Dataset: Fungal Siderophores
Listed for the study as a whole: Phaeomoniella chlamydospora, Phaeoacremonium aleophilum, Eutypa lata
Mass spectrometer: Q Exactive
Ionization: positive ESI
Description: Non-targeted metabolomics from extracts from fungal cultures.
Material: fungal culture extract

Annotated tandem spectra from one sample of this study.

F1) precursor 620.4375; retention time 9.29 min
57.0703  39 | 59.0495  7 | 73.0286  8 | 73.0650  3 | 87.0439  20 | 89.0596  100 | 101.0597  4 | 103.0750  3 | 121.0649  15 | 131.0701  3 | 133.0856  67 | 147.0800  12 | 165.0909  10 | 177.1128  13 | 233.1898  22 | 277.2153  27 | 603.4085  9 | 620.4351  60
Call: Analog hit: Nonoxynol-9 | CCCCCCCCCc1ccc(OCCOCCOCCOCCOCCOCCOCCOCCOCCO)cc1 | [M+NH4]+ | delta -14.0157 | -CH2. So [M+NH4]+ of C32H58O10. Likely change: one CH2 fewer (demethylated form or lower homolog). The link is tentative.
Annotated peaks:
- 57.0703 C4H9+
- 73.0286 C3H5O2+
- 87.0439 C4H7O2+
- 89.0596 C4H9O2+
- 121.0649 C8H9O+
- 131.0701 C6H11O3+
- 147.0800 C10H11O+
- 165.0909 C10H13O2+
- 233.1898 C16H25O+
- 277.2153 C18H29O2+
- 603.4085 C32H59O10+ loss of NH3
- 620.4351 C32H62NO10+ precursor

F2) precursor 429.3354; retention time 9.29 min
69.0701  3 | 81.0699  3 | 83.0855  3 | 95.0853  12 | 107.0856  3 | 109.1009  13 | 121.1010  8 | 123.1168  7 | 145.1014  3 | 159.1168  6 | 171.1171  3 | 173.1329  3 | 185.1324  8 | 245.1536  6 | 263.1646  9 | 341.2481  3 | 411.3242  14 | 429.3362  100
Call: Composition C28H45O3+; not identified further.
Annotated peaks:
- 69.0701 C5H9+
- 81.0699 C6H9+
- 83.0855 C6H11+
- 95.0853 C7H11+
- 107.0856 C8H11+
- 109.1009 C8H13+
- 121.1010 C9H13+
- 123.1168 C9H15+
- 145.1014 C11H13+
- 159.1168 C12H15+
- 171.1171 C13H15+
- 173.1329 C13H17+
- 185.1324 C14H17+
- 245.1536 C16H21O2+
- 263.1646 C16H23O3+
- 341.2481 C23H33O2+ loss of C5H12O
- 411.3242 C28H43O2+ loss of H2O
- 429.3362 C28H45O3+ precursor

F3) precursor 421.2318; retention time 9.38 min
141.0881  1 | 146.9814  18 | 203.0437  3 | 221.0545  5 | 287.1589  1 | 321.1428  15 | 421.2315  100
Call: C18H39NaO7P+; most likely C18H39O7P as [M+Na]+. No structure assigned. Likely class: Organic phosphoric acids and derivatives.
Ranked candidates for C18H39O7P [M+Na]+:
- Tri(butoxyethyl)phosphate, CCCCOCCOP(=O)(OCCOCCCC)OCCOCCCC, p=17%
- other, p=83%
Annotated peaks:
- 141.0881 C6H14NaO2+
- 146.9814 C2H5NaO4P+
- 203.0437 C6H13NaO4P+
- 221.0545 C6H15NaO5P+
- 321.1428 C12H27NaO6P+
- 421.2315 C18H39NaO7P+ precursor

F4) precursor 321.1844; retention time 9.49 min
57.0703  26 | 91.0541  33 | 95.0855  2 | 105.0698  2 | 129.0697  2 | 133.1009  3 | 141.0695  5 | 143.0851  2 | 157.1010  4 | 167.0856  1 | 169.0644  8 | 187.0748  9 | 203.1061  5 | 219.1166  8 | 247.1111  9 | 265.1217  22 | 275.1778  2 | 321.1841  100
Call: C22H25O2+; most likely C22H24O2 as [M+H]+. No structure assigned.
Annotated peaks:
- 57.0703 C4H9+
- 91.0541 C7H7+
- 95.0855 C7H11+
- 105.0698 C8H9+
- 129.0697 C10H9+
- 141.0695 C11H9+
- 143.0851 C11H11+
- 157.1010 C12H13+
- 167.0856 C13H11+
- 169.0644 C12H9O+
- 187.0748 C12H11O2+
- 203.1061 C13H15O2+
- 219.1166 C17H15+
- 247.1111 C18H15O+ loss of C4H10O
- 265.1217 C18H17O2+ loss of C4H8
- 275.1778 C21H23+ loss of CH2O2
- 321.1841 C22H25O2+ precursor

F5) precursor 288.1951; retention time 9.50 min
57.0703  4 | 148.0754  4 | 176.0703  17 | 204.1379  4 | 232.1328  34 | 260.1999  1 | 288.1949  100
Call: Composition C18H26NO2+; not identified further.
Annotated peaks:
- 57.0703 C4H9+
- 148.0754 C9H10NO+
- 176.0703 C10H10NO2+
- 204.1379 C13H18NO+ loss of C5H8O
- 232.1328 C14H18NO2+ loss of C4H8
- 288.1949 C18H26NO2+ precursor

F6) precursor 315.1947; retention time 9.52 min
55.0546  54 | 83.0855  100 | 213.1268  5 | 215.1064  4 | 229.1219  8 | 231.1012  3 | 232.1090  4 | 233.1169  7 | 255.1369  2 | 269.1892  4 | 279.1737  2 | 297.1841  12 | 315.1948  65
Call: Composition C20H27O3+; not identified further.
Annotated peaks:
- 55.0546 C4H7+
- 83.0855 C6H11+
- 213.1268 C15H17O+
- 229.1219 C15H17O2+ loss of C5H10O
- 233.1169 C14H17O3+ loss of C6H10
- 297.1841 C20H25O2+ loss of H2O
- 315.1948 C20H27O3+ precursor

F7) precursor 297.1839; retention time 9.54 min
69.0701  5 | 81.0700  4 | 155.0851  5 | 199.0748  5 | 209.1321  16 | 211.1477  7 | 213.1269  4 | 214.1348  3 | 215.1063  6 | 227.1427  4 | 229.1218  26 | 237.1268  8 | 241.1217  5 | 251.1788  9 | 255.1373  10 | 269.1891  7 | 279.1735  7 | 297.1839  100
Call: Composition C20H25O2+; not identified further.
Annotated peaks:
- 69.0701 C5H9+
- 81.0700 C6H9+
- 155.0851 C12H11+
- 199.0748 C13H11O2+ loss of C7H14
- 209.1321 C16H17+ loss of C4H8O2
- 211.1477 C16H19+ loss of C4H6O2
- 213.1269 C15H17O+ loss of C5H8O
- 215.1063 C14H15O2+ loss of C6H10
- 227.1427 C16H19O+ loss of C4H6O
- 229.1218 C15H17O2+ loss of C5H8
- 237.1268 C17H17O+ loss of C3H8O
- 241.1217 C16H17O2+ loss of C4H8
- 251.1788 C19H23+ loss of CH2O2
- 255.1373 C17H19O2+ loss of C3H6
- 269.1891 C19H25O+ loss of CO
- 279.1735 C20H23O+ loss of H2O
- 297.1839 C20H25O2+ precursor

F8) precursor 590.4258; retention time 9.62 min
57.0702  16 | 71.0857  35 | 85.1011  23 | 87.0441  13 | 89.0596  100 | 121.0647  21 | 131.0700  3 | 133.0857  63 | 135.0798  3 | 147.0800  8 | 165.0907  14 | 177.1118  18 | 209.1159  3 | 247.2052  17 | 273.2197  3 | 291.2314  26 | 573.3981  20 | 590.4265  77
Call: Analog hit: Nonoxynol-9 | CCCCCCCCCc1ccc(OCCOCCOCCOCCOCCOCCOCCOCCOCCO)cc1 | [M+NH4]+ | delta -44.0262 | -C2H4O. Formula C31H56O9, [M+NH4]+.
Annotated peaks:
- 57.0702 C4H9+
- 71.0857 C5H11+
- 85.1011 C6H13+
- 87.0441 C4H7O2+
- 121.0647 C8H9O+
- 131.0700 C6H11O3+
- 135.0798 C9H11O+
- 147.0800 C10H11O+
- 165.0907 C10H13O2+
- 209.1159 C12H17O3+
- 247.2052 C17H27O+
- 273.2197 C19H29O+
- 291.2314 C19H31O2+
- 573.3981 C31H57O9+ loss of NH3
- 590.4265 C31H60NO9+ precursor
